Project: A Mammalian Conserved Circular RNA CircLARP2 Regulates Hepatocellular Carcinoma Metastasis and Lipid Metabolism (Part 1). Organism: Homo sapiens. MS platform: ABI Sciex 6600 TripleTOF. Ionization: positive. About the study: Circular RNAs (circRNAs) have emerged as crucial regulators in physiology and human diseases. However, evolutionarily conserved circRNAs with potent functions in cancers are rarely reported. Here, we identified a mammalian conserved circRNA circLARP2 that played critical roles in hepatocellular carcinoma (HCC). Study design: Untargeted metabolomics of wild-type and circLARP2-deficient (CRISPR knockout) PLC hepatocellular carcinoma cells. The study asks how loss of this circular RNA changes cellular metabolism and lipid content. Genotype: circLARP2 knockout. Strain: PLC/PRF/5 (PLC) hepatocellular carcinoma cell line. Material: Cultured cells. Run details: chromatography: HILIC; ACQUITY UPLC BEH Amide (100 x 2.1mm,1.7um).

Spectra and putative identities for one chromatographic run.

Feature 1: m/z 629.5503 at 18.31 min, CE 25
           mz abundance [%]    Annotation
     629.5483           100 C41H73O4+ precursor
      95.0858            26      C7H11+
      81.0703            19       C6H9+
     109.1013            15      C8H13+
      83.0859            13      C6H11+
     121.1012            12      C9H13+
      97.1014            11      C7H13+
     339.2886            11   C21H39O3+
     135.1166            10     C10H15+
     123.1168             7      C9H15+
     107.0857             6      C8H11+
      93.0700             6       C7H9+
     111.1170             6      C8H15+
     149.1324             5     C11H17+
Best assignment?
Tentative composition C41H73O4+.

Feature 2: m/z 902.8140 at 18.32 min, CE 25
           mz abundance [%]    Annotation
     603.5334           100   C39H71O4+
     265.2520             9    C18H33O+
      95.0858             7      C7H11+
      81.0703             6       C6H9+
      83.0859             5      C6H11+
     631.5640             5
      97.1014             5      C7H13+
     109.1012             4      C8H13+
     135.1167             4     C10H15+
     121.1011             4      C9H13+
     575.5010             3
     339.2886             3
     577.5185             3
What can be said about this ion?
Lipid: TG 54:3 (C57H104O6, [M+NH4]+). Only the total of carbons and double bonds is known.

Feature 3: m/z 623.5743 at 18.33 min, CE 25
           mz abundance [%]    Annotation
     623.5751           100 C43H75O2+ precursor
     367.3353            22     C27H43+
     161.1322            20     C12H17+
     135.1167            18     C10H15+
      95.0858            18      C7H11+
     149.1324            15     C11H17+
     109.1013            14      C8H13+
     175.1479            14     C13H19+
     215.1792            13     C16H23+
      81.0704            13       C6H9+
     147.1167            13     C11H15+
     201.1636            13     C15H21+
     257.2233            12
     121.1012            11      C9H13+
Best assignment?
Precursor ion composition C43H75O2+; no structure assigned.

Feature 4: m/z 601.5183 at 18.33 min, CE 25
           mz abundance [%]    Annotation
     601.5176           100 C39H69O4+ precursor
      95.0858            22      C7H11+
      81.0703            20       C6H9+
     109.1013            13      C8H13+
     121.1011            10      C9H13+
      83.0859            10      C6H11+
     135.1166             9     C10H15+
      97.1014             8      C7H13+
     123.1168             8      C9H15+
     265.2516             7
     263.2367             5    C18H31O+
      93.0702             5       C7H9+
     149.1323             5     C11H17+
     107.0857             5      C8H11+
Annotation?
Likely formula C39H70O5 ([M+H-H2O]+, ion C39H69O4+). Likely class: Glycerolipids.

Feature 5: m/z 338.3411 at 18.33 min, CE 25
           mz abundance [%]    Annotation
     338.3409           100 C22H44NO+ precursor
     321.3147            25 C22H41O+ (NH3 lost)
     303.3038            24 C22H39+ (H2O + NH3 lost)
      97.1014            18      C7H13+
      83.0859            17      C6H11+
      95.0858            12      C7H11+
     111.1169            11      C8H15+
      81.0702            11       C6H9+
     135.1165            11     C10H15+
     109.1013            10      C8H13+
     114.0913             8    C6H12NO+
     121.1012             8      C9H13+
     149.1321             7 C11H17+ (C11H27NO lost)
     123.1167             6      C9H15+
What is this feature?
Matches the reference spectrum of FA 22:1 amide: C22H43NO, ion [M+H]+. Class: fatty acid amide.

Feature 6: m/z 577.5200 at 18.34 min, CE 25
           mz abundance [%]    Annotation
     577.5168           100 C37H69O4+ precursor
      95.0858            20      C7H11+
      83.0859            14      C6H11+
      81.0703            13       C6H9+
     109.1013            12      C8H13+
      85.1015            12      C6H13+
      97.1014            10      C7H13+
     265.2521             8    C18H33O+
     239.2364             7    C16H31O+
     135.1166             6     C10H15+
     123.1167             6      C9H15+
     121.1011             6      C9H13+
     111.1170             5      C8H15+
     247.2420             3     C18H31+
Best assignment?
Composition C37H69O4+; not identified further. Likely class: Glycerolipids.

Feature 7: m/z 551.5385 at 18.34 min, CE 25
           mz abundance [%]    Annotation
      85.1015           100      C6H13+
      95.0858            66      C7H11+
     239.2364            50    C16H31O+
     109.1013            45      C8H13+
      81.0703            41       C6H9+
      83.0859            39      C6H11+
      97.1014            27      C7H13+
     123.1167            25      C9H15+
      99.1169            15      C7H15+
     495.2661            15
     137.1324            13     C10H17+
     111.1169            11      C8H15+
     113.1325             7      C8H17+
     439.2016             6
Best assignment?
Composition C36H71O3+; not identified further.

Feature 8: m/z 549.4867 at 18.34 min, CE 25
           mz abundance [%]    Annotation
     549.4865           100 C35H65O4+ precursor
      95.0858            19      C7H11+
      81.0703            13       C6H9+
     109.1013            11      C8H13+
      83.0859            11      C6H11+
      97.1014            10      C7H13+
      85.1016             9      C6H13+
     123.1167             8      C9H15+
     121.1012             7      C9H13+
     135.1167             7     C10H15+
     111.1170             6      C8H15+
     211.2054             6    C14H27O+
     237.2206             5    C16H29O+
     137.1321             4     C10H17+
What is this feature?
Composition C35H65O4+; not identified further. Likely class: Glycerolipids.
